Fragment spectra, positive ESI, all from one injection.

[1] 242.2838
strong (>30%): 242.282 [C16H36N+ (precursor)]
medium (5-30%): 85.100 [C6H13+]
weak (<5%): 223.024 81.064
What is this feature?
Composition C16H36N+; not identified further. Likely class: Organonitrogen compounds. RT 11.7 min.

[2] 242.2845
strong (>30%): 242.285 [C16H36N+ (precursor)]
medium (5-30%): 85.101 [C6H13+]
weak (<5%): 139.112 112.111
Which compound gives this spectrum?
Composition C16H36N+; not identified further. Likely class: Organonitrogen compounds. RT 5.1 min.

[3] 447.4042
strong (>30%): 447.403 [C26H55O5+ (precursor)] 195.122 [C8H19O5+] 133.085 89.059
medium (5-30%): 297.267 253.289 [C18H37+] 241.116 196.114 187.042 183.217 179.074 177.113 165.091 155.178 [C11H23+] 151.098 142.174 141.169 135.119 125.131 [C9H17+] 118.090 116.996 111.117 [C8H15+] 107.072 99.117 [C7H15+] 99.084 90.064 87.044 [C4H7O2+] 85.100 [C6H13+]
Annotation?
C26H55O5+; most likely C26H54O5 as [M+H]+. No structure assigned. RT 7.1 min.
Structure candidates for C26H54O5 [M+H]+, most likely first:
  2-[2-[2-(2-octadecoxyethoxy)ethoxy]ethoxy]ethanol, CCCCCCCCCCCCCCCCCCOCCOCCOCCOCCO: 49%
  other: 51%

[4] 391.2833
strong (>30%): 373.272 [C24H37O3+ loss of H2O] 355.262 [C24H35O2+ loss of 2 H2O] 309.257 [C23H33+ loss of CH6O4]
medium (5-30%): 391.284 [C24H39O4+ (precursor)] 374.278 356.266 337.251 [C24H33O+ loss of 3 H2O] 328.272 327.268 [C23H35O+ loss of CH2O2 + H2O] 319.240 [C24H31+ loss of H8O4] 310.260 215.177 201.163 [C15H21+] 199.149 159.116 [C12H15+] 150.135 149.132 [C11H17+] 147.116 [C11H15+] 145.101 [C11H13+] 119.084 109.101 [C8H13+] 107.085 [C8H11+] 95.086 [C7H11+]
weak (<5%): 227.178 [C17H23+] 227.145 213.161 161.132 [C12H17+] 133.098
Annotation?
Level 3: C24H38O4 | [M+H]+ | 12-Ketolithocholic acid or isomer | C1(O)CCC2(C)C(CCC3C2CC(=O)C2(C)C(C(C)CCC(=O)O)CCC32)C1. Compound class: Steroids and steroid derivatives. RT 3.4 min.

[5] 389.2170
strong (>30%): 149.132 [C11H17+]
medium (5-30%): 373.275 355.257 329.196 [C17H29O6+ loss of C2H4O2] 269.174 [C15H25O4+] 189.163 [C14H21+] 161.133 150.136 121.103 107.085 [C8H11+] 95.083 94.073 93.070 [C7H9+]
weak (<5%): 369.243 351.226 327.263 215.179 209.155 207.178 195.116 175.148 163.144 159.115 [C12H15+] 133.104 119.082 109.100 105.072 79.054 [C6H7+]
Which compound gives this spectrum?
C19H33O8+; most likely C19H32O8 as [M+H]+. No structure assigned. Likely class: Carboxylic acids and derivatives. RT 3.4 min.

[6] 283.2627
strong (>30%): 265.251 [C18H33O+ loss of H2O] 247.241 [C18H31+ loss of 2 H2O] 167.142 [C11H19O+] 163.147 153.127 [C10H17O+] 149.131 139.111 [C9H15O+] 135.116 [C10H15+] 125.096 [C8H13O+] 121.100 [C9H13+] 111.081 [C7H11O+] 97.100 [C7H13+] 97.064 [C6H9O+] 95.085 [C7H11+] 85.102 [C6H13+] 83.085 [C6H11+] 81.070 [C6H9+]
medium (5-30%): 266.255 248.242 209.189 [C14H25O+ loss of C4H10O] 181.158 [C12H21O+] 177.163 129.092 123.116 [C9H15+] 111.116 [C8H15+] 109.101 [C8H13+] 107.085 [C8H11+] 93.069 [C7H9+]
What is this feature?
Composition C18H35O2+; not identified further. RT 4.9 min.

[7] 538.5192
strong (>30%): 520.509 [C34H66NO2+ loss of H2O] 264.268 [C18H34N+] 236.238 [C16H30N+]
medium (5-30%): 521.508 282.277 [C18H36NO+] 265.270 254.245 237.241
weak (<5%): 522.517 520.425 502.492 490.494 299.307 283.284 266.271 256.264 252.270 238.246 224.237 [C15H30N+] 208.208 121.100 95.086 93.068 82.065
Which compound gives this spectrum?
[M+H]+ of Cer 34:1;O2, C34H67NO3 (rule-based lipid annotation). RT 8.8 min.

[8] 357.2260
strong (>30%): 177.163 [C13H21+] 135.117 [C10H15+] 121.099 107.085 [C8H11+] 95.085 [C7H11+]
medium (5-30%): 355.247 218.204 195.180 178.166 161.131 [C12H17+] 149.131 [C11H17+] 133.100 [C10H13+] 125.094 123.116 [C9H15+] 119.059 109.100 105.044 97.100 93.070 [C7H9+] 81.069 [C6H9+] 79.053 [C6H7+]
weak (<5%): 297.199 237.180 235.206 121.140 111.084 91.052 80.062
What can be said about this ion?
C19H33O6+; most likely C19H32O6 as [M+H]+. No structure assigned. RT 3.8 min.

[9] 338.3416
strong (>30%): 338.341 [C22H44NO+ (precursor)]
medium (5-30%): 322.317 321.315 [C22H41O+ loss of NH3] 303.305 [C22H39+ loss of H2O + NH3] 135.115 [C10H15+] 128.107 [C7H14NO+] 121.100 [C9H13+] 114.090 [C6H12NO+] 111.116 [C8H15+] 109.101 [C8H13+] 100.075 [C5H10NO+] 97.100 [C7H13+] 95.086 [C7H11+] 83.085 [C6H11+] 81.069 [C6H9+]
weak (<5%): 282.283 268.259 212.201 170.152 [C10H20NO+] 167.144 156.138 [C9H18NO+] 149.133 [C11H17+] 142.122 [C8H16NO+] 139.111 [C9H15O+] 125.132 [C9H17+] 111.080 [C7H11O+] 107.085 [C8H11+] 93.070 [C7H9+]
Annotation?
Lipid FA 22:1 amide (C22H43NO, [M+H]+), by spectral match. RT 7.3 min.

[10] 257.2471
strong (>30%): 257.247 [C16H33O2+ (precursor)]
medium (5-30%): 215.199 [C13H27O2+ loss of C3H6] 201.183 [C12H25O2+ loss of C4H8] 187.167 173.153 [C10H21O2+ loss of C6H12] 149.112 131.107 125.099 123.115 121.102 [C9H13+] 117.089 109.102 103.074 [C5H11O2+] 97.101 [C7H13+] 97.066 89.060 85.101 [C6H13+] 83.085 [C6H11+] 83.050
weak (<5%): 205.189 182.165 168.037 149.129 139.860 135.098 113.133 [C8H17+] 110.103 101.060 [C5H9O2+]
Best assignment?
Composition C16H33O2+; not identified further. Likely class: Fatty Acyls. RT 6.4 min.
Structure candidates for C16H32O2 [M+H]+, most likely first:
  Methyl pentadecanoate, CCCCCCCCCCCCCCC(=O)OC: 25%
  Tetradecyl acetate, CCCCCCCCCCCCCCOC(C)=O: 8%
  Palmitic acid, CCCCCCCCCCCCCCCC(=O)O: 3%
  other: 64%

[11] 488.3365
strong (>30%): 488.336 [C29H46NO5+ (precursor)] 428.315 [C27H42NO3+ loss of C2H4O2]
medium (5-30%): 470.324 [C29H44NO4+ loss of H2O] 429.316 410.304 [C27H40NO2+ loss of C2H6O3] 271.207 161.133 121.065 [C8H9O+]
weak (<5%): 411.309 381.278 [C26H37O2+] 272.209 253.192 213.165 178.122 [C11H16NO+] 165.091 164.106 162.136 161.093 156.102 145.099 133.102 122.096 119.088 107.083 100.076 95.084 93.067 89.060
Best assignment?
C29H46NO5+; most likely C29H45NO5 as [M+H]+. No structure assigned. Likely class: Steroids and steroid derivatives. RT 3.2 min.

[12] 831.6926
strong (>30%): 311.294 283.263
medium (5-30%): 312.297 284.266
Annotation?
Unassigned. RT 10.0 min.

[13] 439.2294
strong (>30%): 439.231 [C21H36NaO8+ (precursor)]
medium (5-30%): 437.250 379.209 177.162 [C13H21+] 93.070 [C7H9+]
weak (<5%): 437.195 433.189 381.220 380.211 378.234 377.226 319.188 319.155 277.007 268.149 199.171 178.165 161.132 [C12H17+] 149.131 [C11H17+] 135.120 133.086 [C6H13O3+] 131.084 121.101 [C9H13+] 109.099 107.085 [C8H11+] 105.068 95.086 [C7H11+] 79.054 [C6H7+]
Identity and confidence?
C21H36NaO8+; most likely C21H36O8 as [M+Na]+. No structure assigned. Likely class: Carboxylic acids and derivatives. RT 4.0 min.

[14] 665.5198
strong (>30%): 339.325 [C22H43O2+] 227.200 [C14H27O2+] 199.169 [C12H23O2+]
medium (5-30%): 340.329 228.202 200.172 133.085 89.059
weak (<5%): 177.110
Identity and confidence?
Composition C36H73O10+; not identified further. Likely class: Fatty Acyls. RT 6.9 min.

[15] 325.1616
strong (>30%): 325.162 [C15H26NaO6+ (precursor)]
medium (5-30%): 323.181 265.139 [C13H22NaO4+ loss of C2H4O2] 263.160 [C14H24NaO3+ loss of CH2O3] 123.117 [C9H15+] 81.070 [C6H9+]
weak (<5%): 266.141 265.172 264.161 243.159 [C13H23O4+ loss of C2H3NaO2] 204.147 189.164 [C14H21+] 184.143 183.141 181.159 [C12H21O+] 170.053 163.146 145.101 [C11H13+] 131.085 [C10H11+] 125.093 [C6H14NaO+] 124.120 110.067 109.070 107.085 [C8H11+] 93.072 85.064 [C5H9O+] 83.010 [C2H4NaO2+] 79.054 [C6H7+]
Best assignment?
C15H26NaO6+; most likely C15H26O6 as [M+Na]+. No structure assigned. RT 3.3 min.
Structure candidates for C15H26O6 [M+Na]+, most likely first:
  2,2-bis(acetyloxymethyl)heptyl acetate, CCCCCC(COC(C)=O)(COC(C)=O)COC(C)=O: 8%
  (3,6-diacetyloxy-2,4-dimethylheptyl) acetate, CC(=O)OCC(C)C(OC(C)=O)C(C)CC(C)OC(C)=O: 8%
  other: 84%

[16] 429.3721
strong (>30%): 429.372 [C29H49O2+ (precursor)] 165.090 [C10H13O2+]
medium (5-30%): 219.136 205.121 [C13H17O2+] 191.106 [C12H15O2+] 177.090 [C11H13O2+] 166.094 164.083 [C10H12O2+•] 163.111 [C11H15O+] 149.097 137.096 [C9H13O+] 136.088 135.081 [C9H11O+]
weak (<5%): 427.395 411.361 401.343 289.217 275.200 247.169 233.152 206.124 201.127 177.127 159.112 122.071 119.083 95.085 85.101 [C6H13+]
Annotation?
Composition C29H49O2+; not identified further. RT 9.0 min.

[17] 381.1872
strong (>30%): 381.187 [C18H30NaO7+ (precursor)]
medium (5-30%): 379.172 323.148 322.168 321.165 [C16H26NaO5+ loss of C2H4O2] 319.149 [C16H24NaO5+ loss of C2H6O2] 259.129 [C14H20NaO3+] 237.147 [C14H21O3+] 161.132 [C12H17+] 121.100 [C9H13+]
weak (<5%): 320.151 263.124 [C13H20NaO4+] 261.142 240.164 239.161 [C12H24NaO3+] 201.124 [C12H18NaO+] 180.143 177.126 [C12H17O+] 149.131 135.118 131.086 122.104 119.084 95.084 [C7H11+] 93.072 91.054 [C7H7+] 89.059 [C4H9O2+] 79.053
Best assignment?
C18H30NaO7+; most likely C18H30O7 as [M+Na]+. No structure assigned. RT 3.0 min.
Structure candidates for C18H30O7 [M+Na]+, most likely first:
  2-[6-(2,4-diacetyloxybutyl)-3-methyloxan-2-yl]ethyl acetate, CC(=O)OCCC(CC1CCC(C)C(CCOC(C)=O)O1)OC(C)=O: 16%
  other: 84%

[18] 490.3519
strong (>30%): 490.352 [C29H48NO5+ (precursor)] 430.330 [C27H44NO3+ loss of C2H4O2] 161.132 [C12H17+]
medium (5-30%): 488.335 488.292 472.346 441.303 431.336 [C27H45NO3+•] 428.314 [C27H42NO3+ loss of C2H6O2] 412.324 399.293 383.290 273.232 271.202 255.211 [C19H27+] 187.142 178.125 171.140 161.096 [C11H13O+] 147.117 [C11H15+] 121.064 [C8H9O+] 100.076 [C5H10NO+] 89.061 81.069 [C6H9+]
weak (<5%): 411.292 274.228 133.084 107.085 [C8H11+]
Identity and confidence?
Composition C29H48NO5+; not identified further. Likely class: Steroids and steroid derivatives. RT 3.1 min.
Structure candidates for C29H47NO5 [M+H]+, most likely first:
  CC(=O)OC1CC2C3CCC4C(=O)C(O)CCC4(C)C3CCC2(C)C1C(C)C1NCC(C)CC1O: 14%
  other: 86%

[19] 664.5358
strong (>30%): 227.200 [C14H27O2+]
medium (5-30%): 664.538 [C36H74NO9+ (precursor)] 228.204
weak (<5%): 255.232 199.169
What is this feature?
C36H74NO9+; most likely C36H70O9 as [M+NH4]+. No structure assigned. RT 7.6 min.
Structure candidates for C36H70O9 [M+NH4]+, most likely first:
  CCCCCCCCCCCC(=O)OCCOCCOCCOCCOCCOCCOC(=O)CCCCCCCCCCC: 30%
  other: 70%

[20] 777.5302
strong (>30%): 389.269 [C24H37O4+] 371.258 [C24H35O3+] 325.252 [C23H33O+]
medium (5-30%): 390.271 372.262 353.247 [C24H33O2+] 335.236 [C24H31O+] 326.255 307.241 [C23H31+] 213.166 199.148 [C15H19+] 147.116 [C11H15+] 145.101 [C11H13+]
weak (<5%): 391.276 354.249 245.152 243.138 211.149 201.164 197.133 185.133 165.127 161.132 159.117 157.102 148.121 131.086 119.085
Best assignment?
Composition C48H73O8+; not identified further. Likely class: Steroids and steroid derivatives. RT 3.5 min.

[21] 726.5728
strong (>30%): 726.573 [C38H80NO11+ (precursor)] 311.294 [C20H39O2+] 227.200 [C14H27O2+] 171.138 [C10H19O2+]
medium (5-30%): 681.515 [C36H73O11+ loss of C2H7N] 312.296 228.204 172.141 133.085 89.059
weak (<5%): 682.517 355.319 229.207 215.161 177.111 87.043
Best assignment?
C38H80NO11+; most likely C38H76O11 as [M+NH4]+. No structure assigned. Likely class: Fatty Acyls. RT 6.2 min.
Structure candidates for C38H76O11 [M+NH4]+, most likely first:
  CCCCCCCCCCCCCCCCCC(=O)OCCOCCOCCOCCOCCOCCOCCOCCOCCOCC: 49%
  CCCCCCCCCCCCOCCOCCOCCOCCOCCOCCOCCOCCOCCOC(=O)CCCCCCC: 10%
  CCCCCCCCC=CCCCCCCCCOCCOCCOCCOCCOCCOCCOCCOCCOCCOCCO: 9%
  CCCCCCCCCCCC(=O)OCCOCCOCCOCCOCCOCCOCCOCCOCCOCCCCCCCC: 3%
  other: 29%

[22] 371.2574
strong (>30%): 371.258 [C24H35O3+ (precursor)] 325.250 [C23H33O+ loss of CH2O2] 147.117 [C11H15+] 145.101 [C11H13+]
medium (5-30%): 354.249 353.242 335.239 326.255 307.247 213.167 211.146 199.148 197.133 [C15H17+] 185.132 [C14H17+] 183.117 [C14H15+] 173.129 165.068 [C13H9+] 161.130 159.119 157.100 [C12H13+] 155.084 143.082 133.099 131.085 [C10H11+] 129.051 119.086 [C9H11+] 107.084 [C8H11+] 91.054 [C7H7+]
Which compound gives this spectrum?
Composition C24H35O3+; not identified further. Likely class: Steroids and steroid derivatives. May be an in-source fragment of scan 20. RT 3.5 min.

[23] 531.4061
strong (>30%): 345.208 [C18H33O4S+] 104.999 [C3H5O2S+]
medium (5-30%): 531.409 [C30H59O5S+ (precursor)] 510.490 346.211 291.197 [C15H31O3S+] 273.187 [C15H29O2S+] 169.193 [C12H25+] 123.009 113.131 [C8H17+] 111.116 [C8H15+] 106.002 99.118 97.100 85.101 [C6H13+] 77.004 [C2H5OS+]
weak (<5%): 511.499 363.216 274.189 256.267 241.217 177.022 127.149 112.121 106.994 95.086 89.005 [C3H5OS+] 83.086 [C6H11+]
What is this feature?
Level 2: C30H58O5S | [M+H]+ | CCCCCCCCCCCCOC(=O)CCSCCC(=O)OCCCCCCC(O)CCCCC Chain isomers are possible. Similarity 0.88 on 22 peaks. RT 7.9 min.

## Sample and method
Species: Homo sapiens
Mass spectrometer: maXis
Run details: material: feces (swab extract); extract: 90% ethanol-water
Title: AMG Veg 500 09222016
Repository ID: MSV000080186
